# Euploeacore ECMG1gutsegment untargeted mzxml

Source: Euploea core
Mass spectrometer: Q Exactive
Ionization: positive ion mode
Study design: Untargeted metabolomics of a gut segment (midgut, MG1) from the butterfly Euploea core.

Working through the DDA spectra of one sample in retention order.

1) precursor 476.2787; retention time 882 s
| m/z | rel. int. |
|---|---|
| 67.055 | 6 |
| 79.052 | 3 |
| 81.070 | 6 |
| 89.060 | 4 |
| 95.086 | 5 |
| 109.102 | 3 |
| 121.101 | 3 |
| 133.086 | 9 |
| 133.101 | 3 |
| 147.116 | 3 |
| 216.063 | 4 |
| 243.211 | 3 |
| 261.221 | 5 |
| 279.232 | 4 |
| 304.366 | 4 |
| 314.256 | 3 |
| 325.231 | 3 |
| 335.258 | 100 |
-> lysophosphatidylethanolamine; LPE 18:3; C23H42NO7P; [M+H]+.
Peak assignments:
  67.055: C5H7+
  81.070: C6H9+
  89.060: C4H9O2+
  95.086: C7H11+
  133.086: C6H13O3+
  261.221: C18H29O+
  279.232: C18H31O2+
  335.258: C21H35O3+

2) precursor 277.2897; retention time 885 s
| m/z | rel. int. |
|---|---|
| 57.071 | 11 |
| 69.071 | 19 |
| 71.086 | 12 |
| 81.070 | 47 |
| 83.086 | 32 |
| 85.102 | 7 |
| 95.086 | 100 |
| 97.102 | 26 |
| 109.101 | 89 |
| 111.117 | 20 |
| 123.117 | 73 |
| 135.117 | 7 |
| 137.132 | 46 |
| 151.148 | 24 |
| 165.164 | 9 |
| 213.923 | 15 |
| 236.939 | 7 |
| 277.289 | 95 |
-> Composition C20H37+; not identified further. Estimated probability 1.00.
Possible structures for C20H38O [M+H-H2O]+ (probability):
  3,11,15-trimethyl-7-methylidenehexadec-2-en-1-ol, C=C(CCCC(C)=CCO)CCCC(C)CCCC(C)C 0.07
  3,7,11,15-tetramethylhexadec-1-yn-3-ol, C#CC(C)(O)CCCC(C)CCCC(C)CCCC(C)C 0.04
  2,6,11,15-tetramethylhexadeca-2,6-dien-8-ol, CC(C)=CCCC(C)=CC(O)CCC(C)CCCC(C)C 0.04
  something else 0.85
Peak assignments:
  57.071: C4H9+
  69.071: C5H9+
  71.086: C5H11+
  81.070: C6H9+
  83.086: C6H11+
  85.102: C6H13+
  95.086: C7H11+
  97.102: C7H13+
  109.101: C8H13+
  111.117: C8H15+
  123.117: C9H15+
  135.117: C10H15+
  137.132: C10H17+
  151.148: C11H19+
  165.164: C12H21+
  277.289: C20H37+ precursor

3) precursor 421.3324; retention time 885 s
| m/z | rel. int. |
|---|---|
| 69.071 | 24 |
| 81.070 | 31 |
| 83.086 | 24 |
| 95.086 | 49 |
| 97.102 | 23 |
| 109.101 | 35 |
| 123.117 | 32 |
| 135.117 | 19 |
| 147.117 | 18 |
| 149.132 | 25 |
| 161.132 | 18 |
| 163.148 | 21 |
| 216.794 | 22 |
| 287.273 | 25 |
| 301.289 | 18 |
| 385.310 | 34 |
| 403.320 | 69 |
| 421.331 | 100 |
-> Composition C26H45O4+; not identified further. Estimated probability 1.00.
Peak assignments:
  69.071: C5H9+
  81.070: C6H9+
  83.086: C6H11+
  95.086: C7H11+
  97.102: C7H13+
  109.101: C8H13+
  123.117: C9H15+
  135.117: C10H15+
  147.117: C11H15+
  149.132: C11H17+
  161.132: C12H17+
  163.148: C12H19+
  287.273: C21H35+
  301.289: C22H37+
  385.310: C26H41O2+
  403.320: C26H43O3+
  421.331: C26H45O4+ precursor

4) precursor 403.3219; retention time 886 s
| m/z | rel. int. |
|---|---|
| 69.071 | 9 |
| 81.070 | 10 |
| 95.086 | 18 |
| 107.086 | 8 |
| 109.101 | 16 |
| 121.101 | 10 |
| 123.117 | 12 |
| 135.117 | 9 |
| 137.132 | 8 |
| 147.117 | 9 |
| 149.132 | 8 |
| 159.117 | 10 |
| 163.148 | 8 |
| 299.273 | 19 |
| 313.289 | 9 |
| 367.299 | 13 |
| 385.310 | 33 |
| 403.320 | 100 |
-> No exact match. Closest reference: Deoxycholic acid, CC(CCC(=O)O)C1CCC2C3CCC4CC(O)CCC4(C)C3CC(O)C12C ([M+H-H2O]+ 375.2894), shifted by +28.0313 (+C2H4). That gives C26H43O3+. The scaffold is a hypothesis. Possibly an in-source product of 3.
Peak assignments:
  69.071: C5H9+
  81.070: C6H9+
  95.086: C7H11+
  107.086: C8H11+
  109.101: C8H13+
  121.101: C9H13+
  123.117: C9H15+
  135.117: C10H15+
  137.132: C10H17+
  147.117: C11H15+
  149.132: C11H17+
  159.117: C12H15+
  163.148: C12H19+
  367.299: C26H39O+
  385.310: C26H41O2+
  403.320: C26H43O3+ precursor

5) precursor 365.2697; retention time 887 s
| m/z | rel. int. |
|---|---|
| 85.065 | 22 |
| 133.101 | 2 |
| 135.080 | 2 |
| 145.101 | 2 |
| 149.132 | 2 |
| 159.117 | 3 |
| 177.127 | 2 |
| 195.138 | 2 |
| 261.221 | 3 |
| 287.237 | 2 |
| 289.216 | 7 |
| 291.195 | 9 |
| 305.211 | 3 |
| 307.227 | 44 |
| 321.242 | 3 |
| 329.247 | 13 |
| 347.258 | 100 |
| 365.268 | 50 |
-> Composition C22H37O4+; not identified further. Estimated probability 0.99.
Peak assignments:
  85.065: C5H9O+
  289.216: C19H29O2+
  291.195: C18H27O3+
  307.227: C19H31O3+
  329.247: C22H33O2+
  347.258: C22H35O3+
  365.268: C22H37O4+ precursor

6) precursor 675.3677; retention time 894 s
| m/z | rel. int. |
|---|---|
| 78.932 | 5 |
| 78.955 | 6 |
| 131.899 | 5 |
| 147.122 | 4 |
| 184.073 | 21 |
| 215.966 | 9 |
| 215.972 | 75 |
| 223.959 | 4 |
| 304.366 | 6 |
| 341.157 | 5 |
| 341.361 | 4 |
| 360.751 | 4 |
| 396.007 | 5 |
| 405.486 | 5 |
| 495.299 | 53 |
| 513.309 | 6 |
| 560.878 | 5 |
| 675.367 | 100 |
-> Not annotated.

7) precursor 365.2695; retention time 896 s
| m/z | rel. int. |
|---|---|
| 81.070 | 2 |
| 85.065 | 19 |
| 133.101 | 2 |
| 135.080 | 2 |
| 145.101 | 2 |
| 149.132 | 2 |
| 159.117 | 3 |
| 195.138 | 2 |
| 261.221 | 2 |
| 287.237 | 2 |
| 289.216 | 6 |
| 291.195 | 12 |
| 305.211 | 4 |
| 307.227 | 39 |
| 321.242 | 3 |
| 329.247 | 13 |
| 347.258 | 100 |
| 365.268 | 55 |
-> Composition C22H37O4+; not identified further. Estimated probability 0.99.
Peak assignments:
  85.065: C5H9O+
  289.216: C19H29O2+
  291.195: C18H27O3+
  307.227: C19H31O3+
  329.247: C22H33O2+
  347.258: C22H35O3+
  365.268: C22H37O4+ precursor

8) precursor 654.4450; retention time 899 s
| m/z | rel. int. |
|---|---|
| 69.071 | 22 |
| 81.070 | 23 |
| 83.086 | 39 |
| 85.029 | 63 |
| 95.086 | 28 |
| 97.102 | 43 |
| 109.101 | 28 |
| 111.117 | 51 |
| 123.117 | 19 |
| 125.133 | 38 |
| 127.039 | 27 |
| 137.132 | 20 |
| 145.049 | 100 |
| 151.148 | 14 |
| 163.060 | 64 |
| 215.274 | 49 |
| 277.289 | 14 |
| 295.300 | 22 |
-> C32H64NO12+; most likely C32H60O12 as [M+NH4]+. No structure assigned. Estimated probability 0.97.
Peak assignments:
  69.071: C5H9+
  81.070: C6H9+
  83.086: C6H11+
  85.029: C4H5O2+
  95.086: C7H11+
  97.102: C7H13+
  109.101: C8H13+
  111.117: C8H15+
  123.117: C9H15+
  125.133: C9H17+
  127.039: C6H7O3+
  137.132: C10H17+
  145.049: C6H9O4+
  151.148: C11H19+
  163.060: C6H11O5+
  277.289: C20H37+
  295.300: C20H39O+

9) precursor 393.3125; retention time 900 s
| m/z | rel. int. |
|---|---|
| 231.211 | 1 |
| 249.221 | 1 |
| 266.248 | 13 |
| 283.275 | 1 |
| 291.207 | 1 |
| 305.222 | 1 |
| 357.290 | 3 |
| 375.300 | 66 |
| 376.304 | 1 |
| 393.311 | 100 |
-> Composition C23H41N2O3+; not identified further. Estimated probability 0.99.
Peak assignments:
  266.248: C17H32NO+
  357.290: C23H37N2O+
  375.300: C23H39N2O2+
  393.311: C23H41N2O3+ precursor

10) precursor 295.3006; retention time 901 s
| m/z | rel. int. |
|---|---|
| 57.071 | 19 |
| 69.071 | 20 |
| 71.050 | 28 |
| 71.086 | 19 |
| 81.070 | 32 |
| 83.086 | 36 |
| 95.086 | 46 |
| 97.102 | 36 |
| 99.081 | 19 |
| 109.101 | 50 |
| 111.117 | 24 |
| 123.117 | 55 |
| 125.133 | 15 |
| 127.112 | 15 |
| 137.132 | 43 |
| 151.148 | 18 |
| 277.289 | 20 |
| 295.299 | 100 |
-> Composition C20H39O+; not identified further. Estimated probability 1.00.
Peak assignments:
  57.071: C4H9+
  69.071: C5H9+
  71.050: C4H7O+
  71.086: C5H11+
  81.070: C6H9+
  83.086: C6H11+
  95.086: C7H11+
  97.102: C7H13+
  99.081: C6H11O+
  109.101: C8H13+
  111.117: C8H15+
  123.117: C9H15+
  125.133: C9H17+
  127.112: C8H15O+
  137.132: C10H17+
  151.148: C11H19+
  277.289: C20H37+
  295.299: C20H39O+ precursor

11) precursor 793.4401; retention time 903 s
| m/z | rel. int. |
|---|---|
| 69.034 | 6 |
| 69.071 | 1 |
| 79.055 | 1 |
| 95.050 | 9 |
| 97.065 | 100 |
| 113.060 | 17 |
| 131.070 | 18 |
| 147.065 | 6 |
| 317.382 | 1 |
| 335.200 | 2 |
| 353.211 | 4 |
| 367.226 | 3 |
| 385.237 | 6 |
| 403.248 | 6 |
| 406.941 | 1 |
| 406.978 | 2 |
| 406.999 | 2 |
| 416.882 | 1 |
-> Best ion formula, uncertain: C42H65O14+. Class: Steroids and steroid derivatives. Estimated probability 0.88.
Possible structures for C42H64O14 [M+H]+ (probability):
  CC1OC(OC2C(O)CC(OC3C(O)CC(OC4CCC5(C)C(CCC6C5CCC5(C)C(c7ccc(=O)oc7)C(O)CC65O)C4)OC3C)OC2C)CC(O)C1O (in silico) 0.11
  something else 0.89
Peak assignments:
  69.034: C4H5O+
  95.050: C6H7O+
  97.065: C6H9O+
  113.060: C6H9O2+
  131.070: C6H11O3+
  147.065: C6H11O4+
  353.211: C23H29O3+
  385.237: C24H33O4+
  403.248: C24H35O5+

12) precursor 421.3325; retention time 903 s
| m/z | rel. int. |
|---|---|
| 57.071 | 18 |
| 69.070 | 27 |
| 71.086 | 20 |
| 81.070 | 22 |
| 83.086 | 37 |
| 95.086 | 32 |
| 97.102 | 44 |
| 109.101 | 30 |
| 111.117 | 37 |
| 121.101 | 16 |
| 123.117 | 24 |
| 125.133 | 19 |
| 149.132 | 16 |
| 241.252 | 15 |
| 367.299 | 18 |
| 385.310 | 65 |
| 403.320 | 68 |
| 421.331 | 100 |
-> Composition C26H45O4+; not identified further. Estimated probability 0.99.
Peak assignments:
  57.071: C4H9+
  69.070: C5H9+
  71.086: C5H11+
  81.070: C6H9+
  83.086: C6H11+
  95.086: C7H11+
  97.102: C7H13+
  109.101: C8H13+
  111.117: C8H15+
  121.101: C9H13+
  123.117: C9H15+
  125.133: C9H17+
  149.132: C11H17+
  241.252: C16H33O+
  367.299: C26H39O+
  385.310: C26H41O2+
  403.320: C26H43O3+
  421.331: C26H45O4+ precursor

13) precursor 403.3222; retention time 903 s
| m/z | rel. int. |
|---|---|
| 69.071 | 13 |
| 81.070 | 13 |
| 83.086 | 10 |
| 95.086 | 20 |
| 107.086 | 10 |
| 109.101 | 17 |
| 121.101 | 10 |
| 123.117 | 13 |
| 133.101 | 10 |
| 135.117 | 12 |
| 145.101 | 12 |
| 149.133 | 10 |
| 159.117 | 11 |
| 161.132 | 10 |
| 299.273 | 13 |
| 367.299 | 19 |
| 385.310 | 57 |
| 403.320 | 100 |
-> Level 3: related to the [M+H-H2O]+ ion of cholestan-6-oxo-3,5-diol (LMST01010126), CC(C)CCCC(C)C1CCC2C3CC(=O)C4(O)CC(O)CCC4(C)C3CCC12C, with +O -CH2 (+1.9793 Da). That gives C26H43O3+. The link is tentative. Co-elutes with 12, which gives this ion as a fragment: possibly formed in the source.
Peak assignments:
  69.071: C5H9+
  81.070: C6H9+
  83.086: C6H11+
  95.086: C7H11+
  107.086: C8H11+
  109.101: C8H13+
  121.101: C9H13+
  123.117: C9H15+
  133.101: C10H13+
  135.117: C10H15+
  145.101: C11H13+
  149.133: C11H17+
  159.117: C12H15+
  161.132: C12H17+
  367.299: C26H39O+
  385.310: C26H41O2+
  403.320: C26H43O3+ precursor

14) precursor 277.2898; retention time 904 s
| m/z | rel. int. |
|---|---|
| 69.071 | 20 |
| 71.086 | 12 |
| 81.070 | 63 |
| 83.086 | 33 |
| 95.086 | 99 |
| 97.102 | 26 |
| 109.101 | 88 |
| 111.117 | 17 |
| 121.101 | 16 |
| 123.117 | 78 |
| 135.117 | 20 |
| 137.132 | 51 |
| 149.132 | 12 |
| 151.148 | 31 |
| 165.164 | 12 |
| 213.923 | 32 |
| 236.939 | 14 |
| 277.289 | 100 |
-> Composition C20H37+; not identified further. Estimated probability 1.00.
Possible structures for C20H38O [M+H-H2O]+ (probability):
  3,11,15-trimethyl-7-methylidenehexadec-2-en-1-ol, C=C(CCCC(C)=CCO)CCCC(C)CCCC(C)C 0.07
  3,7,11,15-tetramethylhexadec-1-yn-3-ol, C#CC(C)(O)CCCC(C)CCCC(C)CCCC(C)C 0.04
  2,6,11,15-tetramethylhexadeca-2,6-dien-8-ol, CC(C)=CCCC(C)=CC(O)CCC(C)CCCC(C)C 0.04
  something else 0.85
Peak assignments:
  69.071: C5H9+
  71.086: C5H11+
  81.070: C6H9+
  83.086: C6H11+
  95.086: C7H11+
  97.102: C7H13+
  109.101: C8H13+
  111.117: C8H15+
  121.101: C9H13+
  123.117: C9H15+
  135.117: C10H15+
  137.132: C10H17+
  149.132: C11H17+
  151.148: C11H19+
  165.164: C12H21+
  277.289: C20H37+ precursor

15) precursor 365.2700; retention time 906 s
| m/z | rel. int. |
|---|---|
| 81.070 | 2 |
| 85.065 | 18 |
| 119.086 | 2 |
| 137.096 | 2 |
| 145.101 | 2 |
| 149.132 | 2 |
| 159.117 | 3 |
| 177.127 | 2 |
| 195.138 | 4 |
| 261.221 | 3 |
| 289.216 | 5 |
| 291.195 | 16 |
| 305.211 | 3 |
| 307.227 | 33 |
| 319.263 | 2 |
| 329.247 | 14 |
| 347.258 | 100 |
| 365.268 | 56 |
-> Composition C22H37O4+; not identified further. Estimated probability 0.99.
Peak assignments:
  85.065: C5H9O+
  289.216: C19H29O2+
  291.195: C18H27O3+
  307.227: C19H31O3+
  329.247: C22H33O2+
  347.258: C22H35O3+
  365.268: C22H37O4+ precursor

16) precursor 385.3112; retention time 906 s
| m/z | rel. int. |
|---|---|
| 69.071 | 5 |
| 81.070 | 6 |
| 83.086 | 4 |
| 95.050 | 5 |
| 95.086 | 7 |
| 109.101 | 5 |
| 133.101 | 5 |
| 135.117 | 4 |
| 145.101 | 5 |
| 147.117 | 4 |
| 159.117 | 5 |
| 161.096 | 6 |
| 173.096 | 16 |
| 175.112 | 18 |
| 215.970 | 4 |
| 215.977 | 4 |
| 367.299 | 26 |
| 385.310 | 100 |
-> Composition C26H41O2+; not identified further. Estimated probability 0.92.
Peak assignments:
  69.071: C5H9+
  81.070: C6H9+
  83.086: C6H11+
  95.050: C6H7O+
  95.086: C7H11+
  109.101: C8H13+
  133.101: C10H13+
  135.117: C10H15+
  145.101: C11H13+
  147.117: C11H15+
  159.117: C12H15+
  161.096: C11H13O+
  173.096: C12H13O+
  175.112: C12H15O+
  367.299: C26H39O+
  385.310: C26H41O2+ precursor

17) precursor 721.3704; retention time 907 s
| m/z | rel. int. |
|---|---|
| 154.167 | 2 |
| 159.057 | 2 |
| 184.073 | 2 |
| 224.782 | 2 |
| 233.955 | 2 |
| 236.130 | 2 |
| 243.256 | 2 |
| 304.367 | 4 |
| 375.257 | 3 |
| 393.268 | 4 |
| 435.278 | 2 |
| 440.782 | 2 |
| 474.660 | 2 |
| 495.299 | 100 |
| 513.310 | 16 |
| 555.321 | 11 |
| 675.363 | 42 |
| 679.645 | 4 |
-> Not annotated.

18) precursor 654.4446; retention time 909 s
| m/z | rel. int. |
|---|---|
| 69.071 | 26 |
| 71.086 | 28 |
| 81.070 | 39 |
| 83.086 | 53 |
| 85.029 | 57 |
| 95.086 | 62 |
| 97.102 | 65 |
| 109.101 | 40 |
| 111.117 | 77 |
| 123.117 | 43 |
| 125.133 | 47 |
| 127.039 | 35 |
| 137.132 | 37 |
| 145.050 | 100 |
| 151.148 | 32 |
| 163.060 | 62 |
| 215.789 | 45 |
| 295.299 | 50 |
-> C32H64NO12+; most likely C32H60O12 as [M+NH4]+. No structure assigned. Estimated probability 0.97.
Peak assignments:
  69.071: C5H9+
  71.086: C5H11+
  81.070: C6H9+
  83.086: C6H11+
  85.029: C4H5O2+
  95.086: C7H11+
  97.102: C7H13+
  109.101: C8H13+
  111.117: C8H15+
  123.117: C9H15+
  125.133: C9H17+
  127.039: C6H7O3+
  137.132: C10H17+
  145.050: C6H9O4+
  151.148: C11H19+
  163.060: C6H11O5+
  295.299: C20H39O+

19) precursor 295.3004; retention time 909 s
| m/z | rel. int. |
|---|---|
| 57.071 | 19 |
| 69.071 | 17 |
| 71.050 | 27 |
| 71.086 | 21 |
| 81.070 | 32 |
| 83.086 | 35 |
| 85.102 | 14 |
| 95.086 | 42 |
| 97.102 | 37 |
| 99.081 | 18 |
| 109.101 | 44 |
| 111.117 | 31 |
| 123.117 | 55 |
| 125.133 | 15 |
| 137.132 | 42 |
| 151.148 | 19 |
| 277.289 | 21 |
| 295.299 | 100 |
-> Composition C20H39O+; not identified further. Estimated probability 1.00.
Peak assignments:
  57.071: C4H9+
  69.071: C5H9+
  71.050: C4H7O+
  71.086: C5H11+
  81.070: C6H9+
  83.086: C6H11+
  85.102: C6H13+
  95.086: C7H11+
  97.102: C7H13+
  99.081: C6H11O+
  109.101: C8H13+
  111.117: C8H15+
  123.117: C9H15+
  125.133: C9H17+
  137.132: C10H17+
  151.148: C11H19+
  277.289: C20H37+
  295.299: C20H39O+ precursor

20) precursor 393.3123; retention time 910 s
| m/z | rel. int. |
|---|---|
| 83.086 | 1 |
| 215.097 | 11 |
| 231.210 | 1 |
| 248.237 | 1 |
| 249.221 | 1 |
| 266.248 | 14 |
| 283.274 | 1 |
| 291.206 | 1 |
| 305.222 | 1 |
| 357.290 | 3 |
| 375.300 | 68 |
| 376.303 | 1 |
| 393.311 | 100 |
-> Composition C23H41N2O3+; not identified further. Estimated probability 0.99.
Peak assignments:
  266.248: C17H32NO+
  357.290: C23H37N2O+
  375.300: C23H39N2O2+
  393.311: C23H41N2O3+ precursor

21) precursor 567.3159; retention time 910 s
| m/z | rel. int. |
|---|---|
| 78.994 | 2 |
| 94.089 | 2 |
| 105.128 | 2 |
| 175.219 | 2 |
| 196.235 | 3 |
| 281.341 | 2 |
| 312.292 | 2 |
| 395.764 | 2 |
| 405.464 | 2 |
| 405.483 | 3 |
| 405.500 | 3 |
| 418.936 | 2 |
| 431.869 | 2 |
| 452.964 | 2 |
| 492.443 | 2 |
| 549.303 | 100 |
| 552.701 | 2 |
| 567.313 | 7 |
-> Unknown.

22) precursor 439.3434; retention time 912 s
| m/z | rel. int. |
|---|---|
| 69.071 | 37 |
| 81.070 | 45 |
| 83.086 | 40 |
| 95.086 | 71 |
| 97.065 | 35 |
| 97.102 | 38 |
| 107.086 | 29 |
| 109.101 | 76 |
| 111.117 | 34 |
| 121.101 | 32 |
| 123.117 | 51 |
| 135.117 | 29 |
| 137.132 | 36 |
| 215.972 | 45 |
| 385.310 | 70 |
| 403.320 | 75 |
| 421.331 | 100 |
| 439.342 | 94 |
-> Best ion formula, uncertain: C26H47O5+. Estimated probability 0.59.
Peak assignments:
  69.071: C5H9+
  81.070: C6H9+
  83.086: C6H11+
  95.086: C7H11+
  97.065: C6H9O+
  97.102: C7H13+
  107.086: C8H11+
  109.101: C8H13+
  111.117: C8H15+
  121.101: C9H13+
  123.117: C9H15+
  135.117: C10H15+
  137.132: C10H17+
  385.310: C26H41O2+
  403.320: C26H43O3+
  421.331: C26H45O4+
  439.342: C26H47O5+ precursor

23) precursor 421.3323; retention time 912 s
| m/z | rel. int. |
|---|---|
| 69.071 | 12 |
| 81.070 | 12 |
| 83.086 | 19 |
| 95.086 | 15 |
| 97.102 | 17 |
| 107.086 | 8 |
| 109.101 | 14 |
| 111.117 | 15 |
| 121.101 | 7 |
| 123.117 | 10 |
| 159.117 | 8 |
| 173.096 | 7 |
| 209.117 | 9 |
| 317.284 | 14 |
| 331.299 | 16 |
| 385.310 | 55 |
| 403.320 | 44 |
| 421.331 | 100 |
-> Composition C26H45O4+; not identified further. Estimated probability 0.99. May be an in-source fragment of 22.
Peak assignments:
  69.071: C5H9+
  81.070: C6H9+
  83.086: C6H11+
  95.086: C7H11+
  97.102: C7H13+
  107.086: C8H11+
  109.101: C8H13+
  111.117: C8H15+
  121.101: C9H13+
  123.117: C9H15+
  159.117: C12H15+
  173.096: C12H13O+
  209.117: C12H17O3+
  317.284: C22H37O+
  331.299: C23H39O+
  385.310: C26H41O2+
  403.320: C26H43O3+
  421.331: C26H45O4+ precursor

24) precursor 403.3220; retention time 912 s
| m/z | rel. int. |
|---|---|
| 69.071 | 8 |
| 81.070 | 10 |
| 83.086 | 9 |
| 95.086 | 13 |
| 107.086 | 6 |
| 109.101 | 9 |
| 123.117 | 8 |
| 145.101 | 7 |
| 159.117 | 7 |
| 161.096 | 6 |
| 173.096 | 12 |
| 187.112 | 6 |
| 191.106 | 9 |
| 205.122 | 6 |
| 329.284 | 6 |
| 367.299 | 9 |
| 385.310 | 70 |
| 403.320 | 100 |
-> Level 3: related to the [M+H-H2O]+ ion of cholestan-6-oxo-3,5-diol (LMST01010126), CC(C)CCCC(C)C1CCC2C3CC(=O)C4(O)CC(O)CCC4(C)C3CCC12C, with +O -CH2 (+1.9793 Da). That gives C26H43O3+. The scaffold is a hypothesis. Co-elutes with 22, which gives this ion as a fragment: possibly formed in the source.
Peak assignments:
  69.071: C5H9+
  81.070: C6H9+
  83.086: C6H11+
  95.086: C7H11+
  107.086: C8H11+
  109.101: C8H13+
  123.117: C9H15+
  145.101: C11H13+
  159.117: C12H15+
  161.096: C11H13O+
  173.096: C12H13O+
  187.112: C13H15O+
  191.106: C12H15O2+
  205.122: C13H17O2+
  367.299: C26H39O+
  385.310: C26H41O2+
  403.320: C26H43O3+ precursor

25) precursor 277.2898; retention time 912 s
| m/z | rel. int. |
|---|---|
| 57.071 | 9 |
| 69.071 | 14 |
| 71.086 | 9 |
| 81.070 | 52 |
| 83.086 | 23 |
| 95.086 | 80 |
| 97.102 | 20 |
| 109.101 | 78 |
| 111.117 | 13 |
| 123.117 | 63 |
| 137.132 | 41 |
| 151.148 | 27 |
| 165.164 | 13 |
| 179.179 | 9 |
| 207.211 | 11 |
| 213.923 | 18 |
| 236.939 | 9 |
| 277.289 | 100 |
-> Composition C20H37+; not identified further. Estimated probability 1.00.
Possible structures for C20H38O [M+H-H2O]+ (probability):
  3,11,15-trimethyl-7-methylidenehexadec-2-en-1-ol, C=C(CCCC(C)=CCO)CCCC(C)CCCC(C)C 0.07
  3,7,11,15-tetramethylhexadec-1-yn-3-ol, C#CC(C)(O)CCCC(C)CCCC(C)CCCC(C)C 0.04
  2,6,11,15-tetramethylhexadeca-2,6-dien-8-ol, CC(C)=CCCC(C)=CC(O)CCC(C)CCCC(C)C 0.04
  something else 0.85
Peak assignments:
  57.071: C4H9+
  69.071: C5H9+
  71.086: C5H11+
  81.070: C6H9+
  83.086: C6H11+
  95.086: C7H11+
  97.102: C7H13+
  109.101: C8H13+
  111.117: C8H15+
  123.117: C9H15+
  137.132: C10H17+
  151.148: C11H19+
  165.164: C12H21+
  179.179: C13H23+
  207.211: C15H27+
  277.289: C20H37+ precursor

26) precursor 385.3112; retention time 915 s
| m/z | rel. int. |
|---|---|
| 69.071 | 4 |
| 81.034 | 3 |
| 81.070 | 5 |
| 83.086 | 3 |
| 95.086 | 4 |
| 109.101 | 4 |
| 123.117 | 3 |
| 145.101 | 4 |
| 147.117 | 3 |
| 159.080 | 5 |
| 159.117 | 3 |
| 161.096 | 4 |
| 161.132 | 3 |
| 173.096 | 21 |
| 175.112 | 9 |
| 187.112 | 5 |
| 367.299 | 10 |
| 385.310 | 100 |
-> Composition C26H41O2+; not identified further. Estimated probability 0.92.
Peak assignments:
  69.071: C5H9+
  81.034: C5H5O+
  81.070: C6H9+
  83.086: C6H11+
  95.086: C7H11+
  109.101: C8H13+
  123.117: C9H15+
  145.101: C11H13+
  147.117: C11H15+
  159.080: C11H11O+
  159.117: C12H15+
  161.096: C11H13O+
  161.132: C12H17+
  173.096: C12H13O+
  175.112: C12H15O+
  187.112: C13H15O+
  367.299: C26H39O+
  385.310: C26H41O2+ precursor

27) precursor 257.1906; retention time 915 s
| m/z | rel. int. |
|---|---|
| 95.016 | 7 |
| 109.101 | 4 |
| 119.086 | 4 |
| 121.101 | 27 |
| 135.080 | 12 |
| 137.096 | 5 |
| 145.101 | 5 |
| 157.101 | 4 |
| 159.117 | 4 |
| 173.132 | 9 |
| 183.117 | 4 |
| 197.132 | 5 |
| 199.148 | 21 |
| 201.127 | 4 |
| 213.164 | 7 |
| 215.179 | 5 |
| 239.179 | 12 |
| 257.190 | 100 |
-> Composition C18H25O+; not identified further. Class: Prenol lipids. Estimated probability 1.00.
Peak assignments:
  109.101: C8H13+
  119.086: C9H11+
  121.101: C9H13+
  135.080: C9H11O+
  137.096: C9H13O+
  145.101: C11H13+
  157.101: C12H13+
  159.117: C12H15+
  173.132: C13H17+
  183.117: C14H15+
  197.132: C15H17+
  199.148: C15H19+
  201.127: C14H17O+
  213.164: C16H21+
  215.179: C16H23+
  239.179: C18H23+
  257.190: C18H25O+ precursor

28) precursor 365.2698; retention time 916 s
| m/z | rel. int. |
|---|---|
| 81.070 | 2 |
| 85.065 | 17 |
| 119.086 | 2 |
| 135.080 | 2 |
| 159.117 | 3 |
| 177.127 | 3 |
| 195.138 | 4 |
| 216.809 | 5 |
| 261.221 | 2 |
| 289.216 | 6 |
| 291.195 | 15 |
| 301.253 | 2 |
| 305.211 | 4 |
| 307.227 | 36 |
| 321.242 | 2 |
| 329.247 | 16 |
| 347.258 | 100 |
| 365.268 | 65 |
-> Composition C22H37O4+; not identified further. Estimated probability 0.99.
Peak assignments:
  85.065: C5H9O+
  289.216: C19H29O2+
  291.195: C18H27O3+
  307.227: C19H31O3+
  329.247: C22H33O2+
  347.258: C22H35O3+
  365.268: C22H37O4+ precursor

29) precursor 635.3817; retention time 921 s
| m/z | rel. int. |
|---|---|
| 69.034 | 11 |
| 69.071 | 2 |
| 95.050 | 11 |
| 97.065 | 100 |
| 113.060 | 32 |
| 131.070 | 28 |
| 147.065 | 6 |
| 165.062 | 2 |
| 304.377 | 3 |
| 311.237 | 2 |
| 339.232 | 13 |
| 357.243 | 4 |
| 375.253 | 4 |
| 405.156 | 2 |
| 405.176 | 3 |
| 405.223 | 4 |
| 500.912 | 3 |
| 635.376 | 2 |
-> C35H55O10+; most likely C35H54O10 as [M+H]+. No structure assigned. Class: Steroids and steroid derivatives. Estimated probability 0.91.
Possible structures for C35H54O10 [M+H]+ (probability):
  CC1OC(OC2C(O)CC(OC3CCC4(C)C(CCC5C4CCC4(C)C(C6=CC(=O)OC6)CCC54O)C3)OC2C)CC(O)C1O 0.44
  something else 0.56
Peak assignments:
  69.034: C4H5O+
  95.050: C6H7O+
  97.065: C6H9O+
  113.060: C6H9O2+
  131.070: C6H11O3+
  147.065: C6H11O4+
  339.232: C23H31O2+
  635.376: C35H55O10+ precursor
